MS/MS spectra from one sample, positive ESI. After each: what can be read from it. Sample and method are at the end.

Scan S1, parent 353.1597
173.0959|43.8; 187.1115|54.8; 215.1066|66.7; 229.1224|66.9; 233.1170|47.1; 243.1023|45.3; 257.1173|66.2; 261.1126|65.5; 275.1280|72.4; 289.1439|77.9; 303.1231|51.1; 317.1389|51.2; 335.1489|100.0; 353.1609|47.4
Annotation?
The ion is C18H25O7+. Estimated probability 1.00. Eluted at 5.8 min.
Assigned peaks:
173.0959 C12H13O+
187.1115 C13H15O+
215.1066 C14H15O2+
229.1224 C15H17O2+
233.1170 C14H17O3+
243.1023 C15H15O3+
257.1173 C16H17O3+ loss of C2H8O4
261.1126 C15H17O4+ loss of C3H8O3
275.1280 C16H19O4+ loss of C2H6O3
289.1439 C17H21O4+ loss of CH2O2 + H2O
303.1231 C17H19O5+ loss of CH6O2
317.1389 C18H21O5+ loss of 2 H2O
335.1489 C18H23O6+ loss of H2O
353.1609 precursor

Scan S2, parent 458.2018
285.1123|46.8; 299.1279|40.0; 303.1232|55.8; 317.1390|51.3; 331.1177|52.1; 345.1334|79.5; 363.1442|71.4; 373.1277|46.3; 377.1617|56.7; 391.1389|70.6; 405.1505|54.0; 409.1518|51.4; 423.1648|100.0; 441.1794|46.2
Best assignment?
Ion C21H32NO10+, likely [M+NH4]+ of C21H28O10; structure open. Estimated probability 0.95. Eluted at 5.8 min.
Assigned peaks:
299.1279 C18H19O4+
317.1390 C18H21O5+
331.1177 C18H19O6+
345.1334 C19H21O6+
363.1442 C19H23O7+ loss of C2H9NO3
373.1277 C20H21O7+ loss of CH11NO3
391.1389 C20H23O8+ loss of CH9NO2
423.1648 C21H27O9+ loss of H2O + NH3

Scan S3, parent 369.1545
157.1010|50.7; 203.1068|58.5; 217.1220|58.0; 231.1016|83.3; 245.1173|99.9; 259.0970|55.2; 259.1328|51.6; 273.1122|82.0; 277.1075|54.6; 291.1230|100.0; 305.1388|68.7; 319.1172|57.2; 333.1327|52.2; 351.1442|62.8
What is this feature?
Ion C18H25O8+, likely [M+H]+ of C18H24O8; structure open. Estimated probability 0.90. Eluted at 5.8 min.
Assigned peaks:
157.1010 C12H13+
203.1068 C13H15O2+
217.1220 C14H17O2+
231.1016 C14H15O3+
245.1173 C15H17O3+
259.0970 C15H15O4+
259.1328 C16H19O3+
273.1122 C16H17O4+ loss of C2H8O4
277.1075 C15H17O5+ loss of C3H8O3
291.1230 C16H19O5+ loss of C2H6O3
305.1388 C17H21O5+ loss of CH2O2 + H2O
319.1172 C17H19O6+ loss of CH6O2
333.1327 C18H21O6+ loss of 2 H2O
351.1442 C18H23O7+ loss of H2O

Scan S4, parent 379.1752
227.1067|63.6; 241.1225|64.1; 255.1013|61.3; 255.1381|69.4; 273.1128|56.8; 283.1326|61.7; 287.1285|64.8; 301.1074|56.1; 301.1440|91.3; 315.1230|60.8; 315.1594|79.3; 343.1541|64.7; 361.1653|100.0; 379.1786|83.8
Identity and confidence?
The ion is C20H27O7+. Estimated probability 1.00. Eluted at 5.8 min.
Assigned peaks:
227.1067 C15H15O2+
241.1225 C16H17O2+
255.1381 C17H19O2+
273.1128 C16H17O4+
283.1326 C18H19O3+ loss of C2H8O4
287.1285 C17H19O4+ loss of C3H8O3
301.1074 C17H17O5+ loss of C3H10O2
301.1440 C18H21O4+ loss of C2H6O3
315.1230 C18H19O5+ loss of C2H8O2
315.1594 C19H23O4+ loss of CH2O2 + H2O
343.1541 C20H23O5+ loss of 2 H2O
361.1653 C20H25O6+ loss of H2O
379.1786 precursor

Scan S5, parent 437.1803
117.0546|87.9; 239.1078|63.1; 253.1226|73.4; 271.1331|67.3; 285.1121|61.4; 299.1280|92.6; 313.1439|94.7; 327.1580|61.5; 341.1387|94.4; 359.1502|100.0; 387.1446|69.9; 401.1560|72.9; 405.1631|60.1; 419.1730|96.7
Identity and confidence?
Ion C22H29O9+, likely [M+H]+ of C22H28O9; structure open. Estimated probability 0.93. Eluted at 5.8 min.
Assigned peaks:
117.0546 C5H9O3+
253.1226 C17H17O2+
271.1331 C17H19O3+
285.1121 C17H17O4+
299.1280 C18H19O4+
313.1439 C19H21O4+
341.1387 C20H21O5+ loss of C2H8O4
359.1502 C20H23O6+ loss of C2H6O3
387.1446 C21H23O7+ loss of CH6O2

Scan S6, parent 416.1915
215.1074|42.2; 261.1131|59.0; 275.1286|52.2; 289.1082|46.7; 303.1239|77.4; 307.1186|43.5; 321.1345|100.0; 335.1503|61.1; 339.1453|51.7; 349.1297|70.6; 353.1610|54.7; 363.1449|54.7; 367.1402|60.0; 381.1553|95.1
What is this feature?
Ion C19H30NO9+, likely [M+NH4]+ of C19H26O9; structure open. Estimated probability 0.97. Eluted at 5.8 min.
Assigned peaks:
215.1074 C14H15O2+
275.1286 C16H19O4+
307.1186 C16H19O6+
321.1345 C17H21O6+ loss of C2H9NO3
363.1449 C19H23O7+ loss of 2 H2O + NH3
367.1402 C18H23O8+ loss of CH7NO
381.1553 C19H25O8+ loss of H2O + NH3

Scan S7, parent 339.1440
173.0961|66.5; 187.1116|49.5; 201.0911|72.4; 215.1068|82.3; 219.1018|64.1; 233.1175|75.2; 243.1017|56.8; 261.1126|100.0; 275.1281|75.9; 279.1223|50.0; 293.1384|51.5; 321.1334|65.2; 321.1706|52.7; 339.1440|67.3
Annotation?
The ion is C17H23O7+. Estimated probability 1.00. Eluted at 5.8 min.
Assigned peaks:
173.0961 C12H13O+
187.1116 C13H15O+
201.0911 C13H13O2+
215.1068 C14H15O2+
219.1018 C13H15O3+
233.1175 C14H17O3+
243.1017 C15H15O3+ loss of C2H8O4
261.1126 C15H17O4+ loss of C2H6O3
275.1281 C16H19O4+ loss of CH2O2 + H2O
279.1223 C15H19O5+ loss of C2H4O2
293.1384 C16H21O5+ loss of CH2O2
321.1334 C17H21O6+ loss of H2O
339.1440 precursor

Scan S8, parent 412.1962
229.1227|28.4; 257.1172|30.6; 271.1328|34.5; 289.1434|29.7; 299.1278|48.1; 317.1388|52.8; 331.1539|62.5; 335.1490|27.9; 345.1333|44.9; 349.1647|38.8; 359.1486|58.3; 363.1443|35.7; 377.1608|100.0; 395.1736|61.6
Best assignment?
Ion C20H30NO8+, likely [M+NH4]+ of C20H26O8; structure open. Estimated probability 0.98. Eluted at 5.9 min.
Assigned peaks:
229.1227 C15H17O2+
271.1328 C17H19O3+
289.1434 C17H21O4+
299.1278 C18H19O4+
317.1388 C18H21O5+ loss of C2H9NO3
331.1539 C19H23O5+ loss of CH7NO3
335.1490 C18H23O6+ loss of C2H7NO2
345.1333 C19H21O6+ loss of CH9NO2
349.1647 C19H25O6+ loss of CH5NO2
359.1486 C20H23O6+ loss of 2 H2O + NH3
363.1443 C19H23O7+ loss of CH7NO
377.1608 C20H25O7+ loss of H2O + NH3

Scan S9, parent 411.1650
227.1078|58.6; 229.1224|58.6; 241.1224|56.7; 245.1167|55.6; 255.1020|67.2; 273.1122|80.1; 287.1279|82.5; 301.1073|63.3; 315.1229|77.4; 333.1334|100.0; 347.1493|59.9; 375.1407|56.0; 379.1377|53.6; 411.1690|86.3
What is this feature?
Unassigned. Eluted at 5.9 min.

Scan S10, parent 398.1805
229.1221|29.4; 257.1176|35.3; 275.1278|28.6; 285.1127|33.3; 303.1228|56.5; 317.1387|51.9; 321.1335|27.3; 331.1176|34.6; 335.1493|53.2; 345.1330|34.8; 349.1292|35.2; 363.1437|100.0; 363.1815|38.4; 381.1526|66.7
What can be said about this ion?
Ion C19H28NO8+, likely [M+NH4]+ of C19H24O8; structure open. Estimated probability 0.97. Eluted at 5.9 min.
Assigned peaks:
229.1221 C15H17O2+
257.1176 C16H17O3+
275.1278 C16H19O4+
285.1127 C17H17O4+
303.1228 C17H19O5+ loss of C2H9NO3
317.1387 C18H21O5+ loss of CH7NO3
321.1335 C17H21O6+ loss of C2H7NO2
331.1176 C18H19O6+ loss of CH9NO2
335.1493 C18H23O6+ loss of CH5NO2
345.1330 C19H21O6+ loss of 2 H2O + NH3
349.1292 C18H21O7+ loss of CH7NO
363.1437 C19H23O7+ loss of H2O + NH3

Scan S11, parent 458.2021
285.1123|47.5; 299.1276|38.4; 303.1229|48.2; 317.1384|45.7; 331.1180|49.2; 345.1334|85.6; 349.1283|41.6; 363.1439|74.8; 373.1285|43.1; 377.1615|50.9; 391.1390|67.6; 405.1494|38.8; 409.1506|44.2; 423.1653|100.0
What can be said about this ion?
Ion C21H32NO10+, likely [M+NH4]+ of C21H28O10; structure open. Estimated probability 0.96. Eluted at 5.9 min.
Assigned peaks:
299.1276 C18H19O4+
317.1384 C18H21O5+
331.1180 C18H19O6+
345.1334 C19H21O6+
349.1283 C18H21O7+
363.1439 C19H23O7+ loss of C2H9NO3
373.1285 C20H21O7+ loss of CH11NO3
391.1390 C20H23O8+ loss of CH9NO2
409.1506 C20H25O9+ loss of CH7NO
423.1653 C21H27O9+ loss of H2O + NH3

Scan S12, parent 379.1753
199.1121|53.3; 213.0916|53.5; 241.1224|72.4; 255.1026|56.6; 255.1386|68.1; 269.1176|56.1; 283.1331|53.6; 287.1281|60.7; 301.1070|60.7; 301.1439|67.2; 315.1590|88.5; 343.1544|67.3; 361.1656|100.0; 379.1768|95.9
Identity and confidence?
The ion is C20H27O7+. Estimated probability 1.00. Eluted at 5.9 min.
Assigned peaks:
199.1121 C14H15O+
213.0916 C14H13O2+
241.1224 C16H17O2+
255.1386 C17H19O2+
269.1176 C17H17O3+
283.1331 C18H19O3+ loss of C2H8O4
287.1281 C17H19O4+ loss of C3H8O3
301.1070 C17H17O5+ loss of C3H10O2
301.1439 C18H21O4+ loss of C2H6O3
315.1590 C19H23O4+ loss of CH2O2 + H2O
343.1544 C20H23O5+ loss of 2 H2O
361.1656 C20H25O6+ loss of H2O
379.1768 precursor

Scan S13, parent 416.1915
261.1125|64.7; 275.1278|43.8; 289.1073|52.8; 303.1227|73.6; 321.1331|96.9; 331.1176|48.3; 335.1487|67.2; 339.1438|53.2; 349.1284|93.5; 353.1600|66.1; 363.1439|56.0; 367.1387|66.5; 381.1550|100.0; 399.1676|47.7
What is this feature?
Ion C19H30NO9+, likely [M+NH4]+ of C19H26O9; structure open. Estimated probability 0.97. Eluted at 5.9 min.
Assigned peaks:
275.1278 C16H19O4+
289.1073 C16H17O5+
303.1227 C17H19O5+
321.1331 C17H21O6+ loss of C2H9NO3
331.1176 C18H19O6+ loss of CH11NO3
335.1487 C18H23O6+ loss of CH7NO3
339.1438 C17H23O7+ loss of C2H7NO2
349.1284 C18H21O7+ loss of CH9NO2
353.1600 C18H25O7+ loss of CH5NO2
363.1439 C19H23O7+ loss of 2 H2O + NH3
367.1387 C18H23O8+ loss of CH7NO
381.1550 C19H25O8+ loss of H2O + NH3

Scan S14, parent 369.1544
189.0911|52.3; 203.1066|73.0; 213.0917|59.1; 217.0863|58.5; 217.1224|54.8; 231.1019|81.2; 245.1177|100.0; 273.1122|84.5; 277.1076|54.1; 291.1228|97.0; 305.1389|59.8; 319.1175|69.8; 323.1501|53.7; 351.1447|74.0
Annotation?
The ion is C18H25O8+. Estimated probability 1.00. Eluted at 5.9 min.
Assigned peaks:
189.0911 C12H13O2+
203.1066 C13H15O2+
217.0863 C13H13O3+
217.1224 C14H17O2+
231.1019 C14H15O3+
245.1177 C15H17O3+
273.1122 C16H17O4+ loss of C2H8O4
277.1076 C15H17O5+ loss of C3H8O3
291.1228 C16H19O5+ loss of C2H6O3
305.1389 C17H21O5+ loss of CH2O2 + H2O
319.1175 C17H19O6+ loss of CH6O2
323.1501 C17H23O6+ loss of CH2O2
351.1447 C18H23O7+ loss of H2O

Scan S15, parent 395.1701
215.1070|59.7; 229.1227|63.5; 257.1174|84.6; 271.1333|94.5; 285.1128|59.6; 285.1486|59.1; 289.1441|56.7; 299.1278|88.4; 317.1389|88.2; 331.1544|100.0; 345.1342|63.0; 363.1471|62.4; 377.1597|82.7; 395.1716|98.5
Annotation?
The ion is C20H27O8+. Estimated probability 1.00. Eluted at 6.0 min.
Assigned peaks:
215.1070 C14H15O2+
229.1227 C15H17O2+
257.1174 C16H17O3+
271.1333 C17H19O3+
285.1128 C17H17O4+
285.1486 C18H21O3+
289.1441 C17H21O4+
299.1278 C18H19O4+ loss of C2H8O4
317.1389 C18H21O5+ loss of C2H6O3
331.1544 C19H23O5+ loss of CH2O2 + H2O
345.1342 C19H21O6+ loss of CH6O2
377.1597 C20H25O7+ loss of H2O
395.1716 precursor

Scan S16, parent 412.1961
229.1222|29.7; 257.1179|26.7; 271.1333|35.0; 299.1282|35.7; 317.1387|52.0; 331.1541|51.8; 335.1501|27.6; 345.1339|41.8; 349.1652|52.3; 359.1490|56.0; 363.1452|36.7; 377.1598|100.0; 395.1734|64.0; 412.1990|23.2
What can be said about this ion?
Ion C20H30NO8+, likely [M+NH4]+ of C20H26O8; structure open. Estimated probability 0.97. Eluted at 6.0 min.
Assigned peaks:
229.1222 C15H17O2+
271.1333 C17H19O3+
299.1282 C18H19O4+
317.1387 C18H21O5+ loss of C2H9NO3
331.1541 C19H23O5+ loss of CH7NO3
335.1501 C18H23O6+ loss of C2H7NO2
345.1339 C19H21O6+ loss of CH9NO2
349.1652 C19H25O6+ loss of CH5NO2
359.1490 C20H23O6+ loss of 2 H2O + NH3
363.1452 C19H23O7+ loss of CH7NO
377.1598 C20H25O7+ loss of H2O + NH3
412.1990 precursor

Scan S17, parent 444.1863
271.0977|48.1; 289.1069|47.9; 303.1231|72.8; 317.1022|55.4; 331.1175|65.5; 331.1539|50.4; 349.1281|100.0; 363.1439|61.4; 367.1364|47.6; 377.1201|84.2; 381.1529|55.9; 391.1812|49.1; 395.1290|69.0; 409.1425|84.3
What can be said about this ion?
Ion C20H30NO10+, likely [M+NH4]+ of C20H26O10; structure open. Estimated probability 0.98. Eluted at 6.0 min.
Assigned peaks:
303.1231 C17H19O5+
317.1022 C17H17O6+
331.1175 C18H19O6+
331.1539 C19H23O5+
349.1281 C18H21O7+ loss of C2H9NO3
363.1439 C19H23O7+ loss of CH7NO3

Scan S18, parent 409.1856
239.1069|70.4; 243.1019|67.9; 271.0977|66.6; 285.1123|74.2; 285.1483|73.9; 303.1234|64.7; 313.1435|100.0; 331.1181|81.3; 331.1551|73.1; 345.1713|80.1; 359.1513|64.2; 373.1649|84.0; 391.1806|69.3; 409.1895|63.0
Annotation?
Ion C21H29O8+, likely [M+H]+ of C21H28O8; structure open. Estimated probability 0.95. Eluted at 6.0 min.
Assigned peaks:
243.1019 C15H15O3+
285.1483 C18H21O3+
303.1234 C17H19O5+
313.1435 C19H21O4+ loss of C2H8O4
331.1181 C18H19O6+ loss of C3H10O2
331.1551 C19H23O5+ loss of C2H6O3
373.1649 C21H25O6+ loss of 2 H2O
409.1895 precursor

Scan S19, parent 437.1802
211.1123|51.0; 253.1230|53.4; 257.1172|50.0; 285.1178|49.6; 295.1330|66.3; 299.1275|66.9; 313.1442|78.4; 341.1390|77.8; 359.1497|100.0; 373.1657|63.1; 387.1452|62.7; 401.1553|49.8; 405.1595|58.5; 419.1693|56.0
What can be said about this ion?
Ion C22H29O9+, likely [M+H]+ of C22H28O9; structure open. Estimated probability 0.94. Eluted at 6.0 min.
Assigned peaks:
211.1123 C15H15O+
253.1230 C17H17O2+
257.1172 C16H17O3+
285.1178 C10H21O9+
295.1330 C19H19O3+
299.1275 C18H19O4+
313.1442 C19H21O4+
341.1390 C20H21O5+ loss of C2H8O4
359.1497 C20H23O6+ loss of C2H6O3
373.1657 C21H25O6+ loss of CH2O2 + H2O
387.1452 C21H23O7+ loss of CH6O2
419.1693 C22H27O8+ loss of H2O

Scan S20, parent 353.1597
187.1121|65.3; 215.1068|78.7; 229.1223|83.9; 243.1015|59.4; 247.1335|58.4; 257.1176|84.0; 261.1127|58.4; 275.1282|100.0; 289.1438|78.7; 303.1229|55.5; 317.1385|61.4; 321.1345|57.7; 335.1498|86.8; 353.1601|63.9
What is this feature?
The ion is C18H25O7+. Estimated probability 1.00. Eluted at 6.0 min.
Assigned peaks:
187.1121 C13H15O+
215.1068 C14H15O2+
229.1223 C15H17O2+
243.1015 C15H15O3+
247.1335 C15H19O3+
257.1176 C16H17O3+ loss of C2H8O4
261.1127 C15H17O4+ loss of C3H8O3
275.1282 C16H19O4+ loss of C2H6O3
289.1438 C17H21O4+ loss of CH2O2 + H2O
303.1229 C17H19O5+ loss of CH6O2
317.1385 C18H21O5+ loss of 2 H2O
321.1345 C17H21O6+ loss of CH4O
335.1498 C18H23O6+ loss of H2O
353.1601 precursor

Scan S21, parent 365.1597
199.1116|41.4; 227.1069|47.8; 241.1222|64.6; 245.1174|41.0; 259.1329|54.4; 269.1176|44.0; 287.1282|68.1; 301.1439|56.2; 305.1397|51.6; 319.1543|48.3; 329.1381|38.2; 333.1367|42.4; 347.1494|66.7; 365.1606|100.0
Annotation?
The ion is C19H25O7+. Estimated probability 1.00. Eluted at 6.0 min.
Assigned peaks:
199.1116 C14H15O+
227.1069 C15H15O2+
241.1222 C16H17O2+
245.1174 C15H17O3+
259.1329 C16H19O3+
269.1176 C17H17O3+ loss of C2H8O4
287.1282 C17H19O4+ loss of C2H6O3
301.1439 C18H21O4+ loss of CH2O2 + H2O
319.1543 C18H23O5+ loss of CH2O2
329.1381 C19H21O5+ loss of 2 H2O
347.1494 C19H23O6+ loss of H2O
365.1606 precursor

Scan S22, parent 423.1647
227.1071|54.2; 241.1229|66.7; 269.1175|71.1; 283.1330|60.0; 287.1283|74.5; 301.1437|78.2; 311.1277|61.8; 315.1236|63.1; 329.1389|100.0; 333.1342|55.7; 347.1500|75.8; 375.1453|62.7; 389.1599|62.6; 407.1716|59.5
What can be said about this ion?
Tentative composition C21H27O9+. Estimated probability 0.75. Eluted at 6.0 min.
Assigned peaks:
227.1071 C15H15O2+
241.1229 C16H17O2+
269.1175 C17H17O3+
283.1330 C18H19O3+
287.1283 C17H19O4+
301.1437 C18H21O4+
311.1277 C19H19O4+
315.1236 C18H19O5+
329.1389 C19H21O5+ loss of C2H6O4
333.1342 C18H21O6+ loss of C3H6O3
347.1500 C19H23O6+ loss of C2H4O3
375.1453 C20H23O7+ loss of CH4O2

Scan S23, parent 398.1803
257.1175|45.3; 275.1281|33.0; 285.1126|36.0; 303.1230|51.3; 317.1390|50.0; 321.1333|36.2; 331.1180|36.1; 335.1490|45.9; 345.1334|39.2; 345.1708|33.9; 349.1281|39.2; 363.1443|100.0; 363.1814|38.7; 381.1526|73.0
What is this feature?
Ion C19H28NO8+, likely [M+NH4]+ of C19H24O8; structure open. Estimated probability 0.97. Eluted at 6.0 min.
Assigned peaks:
257.1175 C16H17O3+
275.1281 C16H19O4+
285.1126 C17H17O4+
303.1230 C17H19O5+ loss of C2H9NO3
317.1390 C18H21O5+ loss of CH7NO3
321.1333 C17H21O6+ loss of C2H7NO2
331.1180 C18H19O6+ loss of CH9NO2
335.1490 C18H23O6+ loss of CH5NO2
345.1334 C19H21O6+ loss of 2 H2O + NH3
349.1281 C18H21O7+ loss of CH7NO
363.1443 C19H23O7+ loss of H2O + NH3

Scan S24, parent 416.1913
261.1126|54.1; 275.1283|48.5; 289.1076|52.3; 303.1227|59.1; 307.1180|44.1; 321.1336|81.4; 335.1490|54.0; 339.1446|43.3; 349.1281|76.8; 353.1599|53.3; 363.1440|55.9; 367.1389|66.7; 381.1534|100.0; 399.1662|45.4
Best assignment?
Ion C19H30NO9+, likely [M+NH4]+ of C19H26O9; structure open. Estimated probability 0.97. Eluted at 6.0 min.
Assigned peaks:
275.1283 C16H19O4+
289.1076 C16H17O5+
303.1227 C17H19O5+
307.1180 C16H19O6+
321.1336 C17H21O6+ loss of C2H9NO3
335.1490 C18H23O6+ loss of CH7NO3
339.1446 C17H23O7+ loss of C2H7NO2
349.1281 C18H21O7+ loss of CH9NO2
353.1599 C18H25O7+ loss of CH5NO2
363.1440 C19H23O7+ loss of 2 H2O + NH3
367.1389 C18H23O8+ loss of CH7NO
381.1534 C19H25O8+ loss of H2O + NH3
399.1662 C19H27O9+ loss of NH3

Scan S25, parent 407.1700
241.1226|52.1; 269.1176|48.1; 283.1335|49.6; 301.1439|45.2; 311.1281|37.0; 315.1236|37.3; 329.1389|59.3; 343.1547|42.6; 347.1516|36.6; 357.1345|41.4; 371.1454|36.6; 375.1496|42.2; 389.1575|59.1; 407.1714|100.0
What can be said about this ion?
Ion C21H27O8+, likely [M+H]+ of C21H26O8; structure open. Estimated probability 0.92. Eluted at 6.0 min.
Assigned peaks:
241.1226 C16H17O2+
269.1176 C17H17O3+
283.1335 C18H19O3+
301.1439 C18H21O4+
311.1281 C19H19O4+ loss of C2H8O4
315.1236 C18H19O5+ loss of C3H8O3
329.1389 C19H21O5+ loss of C2H6O3
343.1547 C20H23O5+ loss of CH2O2 + H2O
357.1345 C20H21O6+ loss of CH6O2
407.1714 precursor

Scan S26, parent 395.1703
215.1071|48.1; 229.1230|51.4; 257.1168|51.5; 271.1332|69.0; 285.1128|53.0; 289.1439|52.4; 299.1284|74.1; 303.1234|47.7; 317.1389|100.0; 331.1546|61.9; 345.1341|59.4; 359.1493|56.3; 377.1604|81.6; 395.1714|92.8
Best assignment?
The ion is C20H27O8+. Estimated probability 1.00. Eluted at 6.1 min.
Assigned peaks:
215.1071 C14H15O2+
229.1230 C15H17O2+
257.1168 C16H17O3+
271.1332 C17H19O3+
285.1128 C17H17O4+
289.1439 C17H21O4+
299.1284 C18H19O4+ loss of C2H8O4
303.1234 C17H19O5+ loss of C3H8O3
317.1389 C18H21O5+ loss of C2H6O3
331.1546 C19H23O5+ loss of CH2O2 + H2O
345.1341 C19H21O6+ loss of CH6O2
359.1493 C20H23O6+ loss of 2 H2O
377.1604 C20H25O7+ loss of H2O
395.1714 precursor

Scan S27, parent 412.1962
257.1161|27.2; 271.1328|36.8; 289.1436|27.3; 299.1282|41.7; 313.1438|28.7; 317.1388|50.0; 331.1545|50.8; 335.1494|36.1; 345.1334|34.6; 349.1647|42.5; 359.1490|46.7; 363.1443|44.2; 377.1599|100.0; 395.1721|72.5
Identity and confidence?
Ion C20H30NO8+, likely [M+NH4]+ of C20H26O8; structure open. Estimated probability 0.97. Eluted at 6.1 min.
Assigned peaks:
271.1328 C17H19O3+
289.1436 C17H21O4+
299.1282 C18H19O4+
313.1438 C19H21O4+ loss of CH9NO4
317.1388 C18H21O5+ loss of C2H9NO3
331.1545 C19H23O5+ loss of CH7NO3
335.1494 C18H23O6+ loss of C2H7NO2
345.1334 C19H21O6+ loss of CH9NO2
349.1647 C19H25O6+ loss of CH5NO2
359.1490 C20H23O6+ loss of 2 H2O + NH3
363.1443 C19H23O7+ loss of CH7NO
377.1599 C20H25O7+ loss of H2O + NH3

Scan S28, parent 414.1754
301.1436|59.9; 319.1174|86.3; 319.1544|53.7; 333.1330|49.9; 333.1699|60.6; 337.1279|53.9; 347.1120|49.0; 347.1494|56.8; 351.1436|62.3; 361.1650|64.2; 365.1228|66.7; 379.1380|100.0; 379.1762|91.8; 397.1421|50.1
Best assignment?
Ion C19H28NO9+, likely [M+NH4]+ of C19H24O9; structure open. Estimated probability 1.00. Eluted at 6.1 min.
Assigned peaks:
301.1436 C18H21O4+
319.1174 C17H19O6+ loss of C2H9NO3
319.1544 C18H23O5+ loss of CH5NO4
333.1330 C18H21O6+ loss of CH7NO3
337.1279 C17H21O7+ loss of C2H7NO2
347.1120 C18H19O7+ loss of CH9NO2
351.1436 C18H23O7+ loss of CH5NO2
365.1228 C18H21O8+ loss of CH7NO
379.1380 C19H23O8+ loss of H2O + NH3

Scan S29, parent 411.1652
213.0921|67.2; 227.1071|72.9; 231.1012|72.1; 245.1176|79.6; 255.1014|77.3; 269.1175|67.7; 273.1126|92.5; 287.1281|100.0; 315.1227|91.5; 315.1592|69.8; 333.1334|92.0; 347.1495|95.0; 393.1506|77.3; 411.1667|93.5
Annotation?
The ion is C20H27O9+. Estimated probability 1.00. Eluted at 6.1 min.
Assigned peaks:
227.1071 C15H15O2+
231.1012 C14H15O3+
245.1176 C15H17O3+
269.1175 C17H17O3+
273.1126 C16H17O4+
287.1281 C17H19O4+
315.1227 C18H19O5+ loss of C2H8O4
315.1592 C19H23O4+ loss of CH4O5
333.1334 C18H21O6+ loss of C2H6O3
347.1495 C19H23O6+ loss of CH2O2 + H2O
411.1667 precursor

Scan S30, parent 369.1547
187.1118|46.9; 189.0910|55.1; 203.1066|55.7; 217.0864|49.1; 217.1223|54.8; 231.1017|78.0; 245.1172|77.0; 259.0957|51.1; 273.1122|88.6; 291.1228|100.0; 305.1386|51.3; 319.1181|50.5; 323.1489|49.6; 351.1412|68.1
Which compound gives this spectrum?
Ion C18H25O8+, likely [M+H]+ of C18H24O8; structure open. Estimated probability 0.90. Eluted at 6.1 min.
Assigned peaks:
187.1118 C13H15O+
189.0910 C12H13O2+
203.1066 C13H15O2+
217.0864 C13H13O3+
217.1223 C14H17O2+
231.1017 C14H15O3+
245.1172 C15H17O3+
259.0957 C15H15O4+
273.1122 C16H17O4+ loss of C2H8O4
291.1228 C16H19O5+ loss of C2H6O3
305.1386 C17H21O5+ loss of CH2O2 + H2O
319.1181 C17H19O6+ loss of CH6O2
323.1489 C17H23O6+ loss of CH2O2

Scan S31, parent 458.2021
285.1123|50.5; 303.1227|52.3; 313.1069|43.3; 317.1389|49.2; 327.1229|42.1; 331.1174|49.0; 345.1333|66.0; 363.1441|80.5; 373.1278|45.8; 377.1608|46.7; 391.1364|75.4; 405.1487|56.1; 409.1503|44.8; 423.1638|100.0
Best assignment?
Ion C21H32NO10+, likely [M+NH4]+ of C21H28O10; structure open. Estimated probability 0.96. Eluted at 6.1 min.
Assigned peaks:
313.1069 C18H17O5+
317.1389 C18H21O5+
327.1229 C19H19O5+
331.1174 C18H19O6+
345.1333 C19H21O6+
363.1441 C19H23O7+ loss of C2H9NO3
373.1278 C20H21O7+ loss of CH11NO3
377.1608 C20H25O7+ loss of CH7NO3
409.1503 C20H25O9+ loss of CH7NO
423.1638 C21H27O9+ loss of H2O + NH3

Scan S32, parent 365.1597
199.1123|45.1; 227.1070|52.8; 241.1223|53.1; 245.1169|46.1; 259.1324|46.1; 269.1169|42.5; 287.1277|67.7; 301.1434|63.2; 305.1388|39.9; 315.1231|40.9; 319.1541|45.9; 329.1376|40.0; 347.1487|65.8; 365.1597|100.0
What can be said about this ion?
The ion is C19H25O7+. Estimated probability 1.00. Eluted at 6.1 min.
Assigned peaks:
199.1123 C14H15O+
227.1070 C15H15O2+
241.1223 C16H17O2+
245.1169 C15H17O3+
259.1324 C16H19O3+
269.1169 C17H17O3+ loss of C2H8O4
287.1277 C17H19O4+ loss of C2H6O3
301.1434 C18H21O4+ loss of CH2O2 + H2O
305.1388 C17H21O5+ loss of C2H4O2
315.1231 C18H19O5+ loss of CH6O2
319.1541 C18H23O5+ loss of CH2O2
329.1376 C19H21O5+ loss of 2 H2O
347.1487 C19H23O6+ loss of H2O
365.1597 precursor

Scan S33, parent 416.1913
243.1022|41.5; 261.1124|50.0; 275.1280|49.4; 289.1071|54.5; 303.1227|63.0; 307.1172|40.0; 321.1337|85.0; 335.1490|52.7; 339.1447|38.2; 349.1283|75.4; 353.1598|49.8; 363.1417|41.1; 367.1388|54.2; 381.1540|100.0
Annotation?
Ion C19H30NO9+, likely [M+NH4]+ of C19H26O9; structure open. Estimated probability 0.96. Eluted at 6.1 min.
Assigned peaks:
275.1280 C16H19O4+
289.1071 C16H17O5+
303.1227 C17H19O5+
307.1172 C16H19O6+
321.1337 C17H21O6+ loss of C2H9NO3
335.1490 C18H23O6+ loss of CH7NO3
339.1447 C17H23O7+ loss of C2H7NO2
349.1283 C18H21O7+ loss of CH9NO2
353.1598 C18H25O7+ loss of CH5NO2
367.1388 C18H23O8+ loss of CH7NO
381.1540 C19H25O8+ loss of H2O + NH3

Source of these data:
Source given for the study: environmental samples
Acquired on: Q Exactive
Method: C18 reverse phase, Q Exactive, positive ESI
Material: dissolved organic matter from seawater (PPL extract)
Extract: solid phase extraction (PPL), methanol
Project: Lab ETNP 2017 and 2018
Keywords: DOM, marine metabolomes
MassIVE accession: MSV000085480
